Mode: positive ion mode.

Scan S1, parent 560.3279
177.1123 69 C8H17O4+
173.0812 51 C8H13O4+
155.0704 168 C8H11O3+
133.0862 443 C6H13O3+
131.0706 50 C6H11O3+
129.0548 44 C6H9O3+
125.0600 74 C7H9O2+
111.0442 169 C6H7O2+
99.0441 339 C5H7O2+
89.0597 999 C4H9O2+
87.0441 385 C4H7O2+
86.0965 40
83.0493 81 C5H7O+
73.0287 52 C3H5O2+
69.0338 149 C4H5O+
Interpretation: C24H50NO13+; most likely C24H46O13 as [M+NH4]+. No structure assigned. RT = 159 s

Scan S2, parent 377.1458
377.1456 626 C17H21N4O6+ (precursor)
359.1346 45 C17H19N4O5+
244.0916 90
243.0876 999
216.0766 49 C11H10N3O2+
186.1241 64
172.0871 91 C10H10N3+
116.0708 42
99.0440 81 C5H7O2+
86.0966 72
81.0337 53 C5H5O+
75.0443 42 C3H7O2+
72.0811 74
71.0495 68 C4H7O+
70.0655 61
69.0338 124 C4H5O+
57.0340 65 C3H5O+
Interpretation: Tentative: Riboflavin (C17H20N4O6, [M+H]+), Cc1cc2nc3c(=O)[nH]c(=O)nc-3n(CC(O)C(O)C(O)CO)c2cc1C, or a close isomer. Compound class: Organoheterocyclic compounds > Pteridines and derivatives. RT = 146 s

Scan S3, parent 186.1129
186.1128 354 C9H16NO3+ (precursor)
127.0949 82
126.0916 999 C7H12NO+
83.0856 115 C6H11+
55.0547 43 C4H7+
Interpretation: Ion formula C9H16NO3+; adduct and structure open. RT = 156 s

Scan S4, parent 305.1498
182.0814 264 C9H12NO3+
180.1021 128 C10H14NO2+
177.1124 102
166.0579 59
165.0742 108
164.0706 941 C9H10NO2+
152.0707 66 C8H10NO2+
139.0395 54 C7H7O3+
137.0602 55 C8H9O2+
136.0760 209 C8H10NO+
133.0862 353
124.0760 67 C7H10NO+
120.0811 45 C8H10N+
102.0676 96
98.0600 42 C5H8NO+
90.9766 200
89.0597 999
87.0442 66 C4H7O2+
81.0700 44 C6H9+
80.0546 177
73.0286 259 C3H5O2+
70.0654 54 C4H8N+
Interpretation: Ion formula C16H21N2O4+; adduct and structure open. RT = 165 s

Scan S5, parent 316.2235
188.0711 41
185.1288 229 C9H17N2O2+
184.0253 59
158.1370 56
158.1178 59 C8H16NO2+
157.1336 717 C8H17N2O+
154.0865 42 C8H12NO2+
144.0809 48 C10H10N+
137.0601 62 C8H9O2+
132.1022 104 C6H14NO2+
123.0443 46 C7H7O2+
120.0811 52 C8H10N+
87.0999 49
86.0965 999 C5H12N+
Interpretation: C15H30N3O4+; most likely C15H29N3O4 as [M+H]+. No structure assigned. RT = 155 s.
Possible structures for C15H29N3O4 [M+H]+ (probability): Ala-Ile-Ile, CCC(C)C(NC(=O)C(NC(=O)C(C)N)C(C)CC)C(=O)O 0.08; Ala-Ile-Leu, CCC(C)C(NC(=O)C(C)N)C(=O)NC(CC(C)C)C(=O)O 0.06; Ala-Leu-Ile, CCC(C)C(NC(=O)C(CC(C)C)NC(=O)C(C)N)C(=O)O 0.05; Ala-Leu-Leu, CC(C)CC(NC(=O)C(CC(C)C)NC(=O)C(C)N)C(=O)O 0.03; something else 0.78

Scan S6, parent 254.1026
254.1031 153 C12H16NO5+ (precursor)
238.1550 93
236.0916 49 C12H14NO4+
210.1129 75 C11H16NO3+
209.1006 139
208.0970 999 C11H14NO3+
192.1023 108 C11H14NO2+
190.0864 49 C11H12NO2+
180.1022 54 C10H14NO2+
164.1071 58 C10H14NO+
162.0916 82 C10H12NO+
148.0759 41 C9H10NO+
142.0504 45 C6H8NO3+
109.0649 67 C7H9O+
84.0808 44 C5H10N+
Interpretation: C12H16NO5+; most likely C12H15NO5 as [M+H]+. No structure assigned. RT = 148 s

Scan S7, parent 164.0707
164.0706 352 C9H10NO2+ (precursor)
137.0964 44
137.0795 80
136.0761 999 C8H10NO+
119.0858 156
91.0543 53 C7H7+
89.0597 66
57.0704 51
Interpretation: Ion formula C9H10NO2+; adduct and structure open. RT = 161 s

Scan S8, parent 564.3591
177.1123 105 C8H17O4+ (piece *CCOCCOCCOCCO)
133.0862 530 C6H13O3+ (piece *CCOCCOCCO)
90.0631 45
89.0597 999 C4H9O2+ (piece *CCOCCO)
87.0441 99 C4H7O2+
Interpretation: [M+NH4]+, C24H50O13, OCCOCCOCCOCCOCCOCCOCCOCCOCCOCCOCCOCCO, dodecaethylene glycol [level 2]. Belongs to Organic oxygen compounds / Organooxygen compounds. RT = 164 s

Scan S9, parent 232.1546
232.1550 40 C11H22NO4+ (precursor)
215.1472 107
214.1440 999 C11H20NO3+
208.9554 56
199.0974 79
197.1374 62
196.1337 494 C11H18NO2+
188.1285 104 C9H18NO3+
186.0223 399
181.0862 149
170.1177 478 C9H16NO2+
160.1333 179 C8H18NO2+
157.1337 149
156.1020 119 C8H14NO2+
153.0912 246 C9H13O2+
140.1076 51 C8H14NO+
140.0171 58
138.0918 203 C8H12NO+
135.0810 75 C9H11O+
125.0964 93 C8H13O+
124.1127 52 C8H14N+
110.0968 41 C7H12N+
107.0858 59 C8H11+
97.0650 42 C6H9O+
87.1000 62
86.0965 522 C5H12N+
72.0811 272 C4H10N+
62.0605 221 C2H8NO+
55.0548 50 C4H7+
Interpretation: Ion formula C11H22NO4+; adduct and structure open. RT = 152 s

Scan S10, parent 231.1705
214.1440 323 C11H20NO3+
208.9552 43
196.1337 219 C11H18NO2+
186.0220 139
185.1289 43 C9H17N2O2+
170.1176 114 C9H16NO2+
161.1367 107
160.1333 952 C8H18NO2+
157.1336 371 C8H17N2O+
140.0168 44
135.1171 157 C10H15+
87.0999 57
86.0965 999 C5H12N+
72.0811 127 C4H10N+
62.0605 70 C2H8NO+
Interpretation: Ion formula C11H23N2O3+; adduct and structure open. Likely class: Carboxylic acids and derivatives. RT = 154 s

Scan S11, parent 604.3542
177.1123 100 C8H17O4+
173.0811 59 C8H13O4+
155.0703 173 C8H11O3+
137.0601 54 C8H9O2+
134.0898 46
133.0862 542 C6H13O3+
131.0706 61 C6H11O3+
129.0549 48 C6H9O3+
125.0600 66 C7H9O2+
111.0442 202 C6H7O2+
99.0441 393 C5H7O2+
89.0597 999 C4H9O2+
87.0441 365 C4H7O2+
83.0493 97 C5H7O+
73.0287 56 C3H5O2+
69.0338 137 C4H5O+
Interpretation: C26H54NO14+; most likely C26H50O14 as [M+NH4]+. No structure assigned. RT = 164 s

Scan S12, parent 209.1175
209.1168 41 C12H17O3+ (precursor)
193.1227 55
192.1105 49
191.1070 311 C12H15O2+
164.1149 44
164.1069 54
163.1118 464 C11H15O+
151.1120 85 C10H15O+
149.0963 163 C10H13O+
149.0600 78 C9H9O2+
147.1171 66 C11H15+
147.0808 41 C10H11O+
145.1013 98 C11H13+
135.1172 164 C10H15+
133.1016 155 C10H13+
131.0857 107 C10H11+
123.0806 51 C8H11O+
122.1048 112
121.1014 999 C9H13+
119.0856 121 C9H11+
109.0651 43 C7H9O+
107.0857 62 C8H11+
95.0492 44 C6H7O+
93.0700 93 C7H9+
86.0965 40
79.0544 82 C6H7+
67.0546 46 C5H7+
Interpretation: Ion formula C12H17O3+; adduct and structure open. RT = 155 s

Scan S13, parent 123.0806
123.0806 999 C8H11O+ (precursor)
118.0352 19
100.0244 120
96.0445 48
95.0855 43 C7H11+
95.0492 113 C6H7O+
88.0232 241
82.0139 22
81.0700 58 C6H9+
80.0496 24
79.0545 21 C6H7+
79.0181 481 C5H3O+
70.0129 121
67.0546 62 C5H7+
56.9653 129
Interpretation: C8H11O+; most likely C8H10O as [M+H]+. No structure assigned. RT = 145 s

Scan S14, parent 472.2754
455.2485 225 C20H39O11+
305.1593 46
229.0931 86 C7H17O8+
199.0966 79 C10H15O4+
184.0720 44
177.1127 53 C8H17O4+
175.0966 54 C8H15O4+
173.0811 66 C8H13O4+
155.0704 183 C8H11O3+
151.0968 71 C6H15O4+
137.0603 56 C8H9O2+
133.0862 507 C6H13O3+
131.0707 106 C6H11O3+
129.1026 59
125.0599 79 C7H9O2+
111.0442 367 C6H7O2+
107.0704 56 C4H11O3+
99.0441 401 C5H7O2+
95.0492 63 C6H7O+
90.0630 72
89.0598 999 C4H9O2+
87.0441 513 C4H7O2+
86.0965 249
83.0492 121 C5H7O+
81.0335 44 C5H5O+
73.0286 52 C3H5O2+
72.0810 76
70.0655 88
69.0338 269 C4H5O+
Interpretation: Ion formula C20H42NO11+; adduct and structure open. RT = 148 s

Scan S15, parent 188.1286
171.1211 62
170.1177 552 C9H16NO2+
156.1020 358 C8H14NO2+
140.1073 150 C8H14NO+
139.0950 95
138.0917 999 C8H12NO+
125.0964 68 C8H13O+
111.0806 62 C7H11O+
110.0966 448 C7H12N+
110.0602 123 C6H8NO+
96.0808 52 C6H10N+
96.0444 46 C5H6NO+
95.0856 68 C7H11+
83.0857 53 C6H11+
82.0653 40 C5H8N+
Interpretation: C9H18NO3+; most likely C9H17NO3 as [M+H]+. No structure assigned. RT = 153 s

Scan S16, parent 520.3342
177.1123 130 C8H17O4+ (piece *CCOCCOCCOCCO)
133.0862 582 C6H13O3+ (piece *CCOCCOCCO)
90.0631 46
89.0597 999 C4H9O2+ (piece *CCOCCO)
87.0441 89 C4H7O2+
Interpretation: Level 2: undecaethylene glycol | C22H46O12 | [M+NH4]+ | OCCOCCOCCOCCOCCOCCOCCOCCOCCOCCOCCO. Belongs to Organic oxygen compounds / Organooxygen compounds. RT = 160 s

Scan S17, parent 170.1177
170.1177 619 C9H16NO2+ (precursor)
153.0912 79 C9H13O2+
148.9772 148
142.1467 861
140.1073 320 C8H14NO+
139.0949 87
138.0917 978 C8H12NO+
130.9667 113
127.1120 128 C8H15O+
125.1076 122
125.0964 264 C8H13O+
124.1123 83 C8H14N+
113.1074 217
111.0806 303 C7H11O+
110.0966 444 C7H12N+
110.0602 400 C6H8NO+
109.1013 70 C8H13+
109.0650 100 C7H9O+
107.0857 183 C8H11+
100.1121 999 C6H14N+
97.0649 100 C6H9O+
96.0808 66 C6H10N+
96.0445 67 C5H6NO+
95.0856 361 C7H11+
93.0700 190 C7H9+
89.0710 105
88.9526 77
86.0966 85 C5H12N+
85.0649 168 C5H9O+
83.0857 157 C6H11+
82.0653 104 C5H8N+
81.0700 69 C6H9+
72.0811 118 C4H10N+
69.0702 118 C5H9+
67.0545 119 C5H7+
55.0548 111 C4H7+
Interpretation: Ion formula C9H16NO2+; adduct and structure open. Possibly formed in the source. RT = 150 s

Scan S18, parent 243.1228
243.1227 42 C12H19O5+ (precursor)
225.1120 124 C12H17O4+
207.1018 190 C12H15O3+
194.1179 70
191.1071 54
189.0913 150 C12H13O2+
180.1102 125
179.1069 999 C11H15O2+
167.1069 68 C10H15O2+
166.0945 63
165.0911 639 C10H13O2+
163.1114 51 C11H15O+
161.0961 368 C11H13O+
149.0963 61 C10H13O+
147.0806 85 C10H11O+
137.0964 175 C9H13O+
133.1014 195 C10H13+
125.0598 69 C7H9O2+
121.1013 145 C9H13+
120.0891 77
119.0857 760 C9H11+
117.0701 74 C9H9+
91.0541 67 C7H7+
Interpretation: C12H19O5+; most likely C12H18O5 as [M+H]+. No structure assigned. RT = 159 s
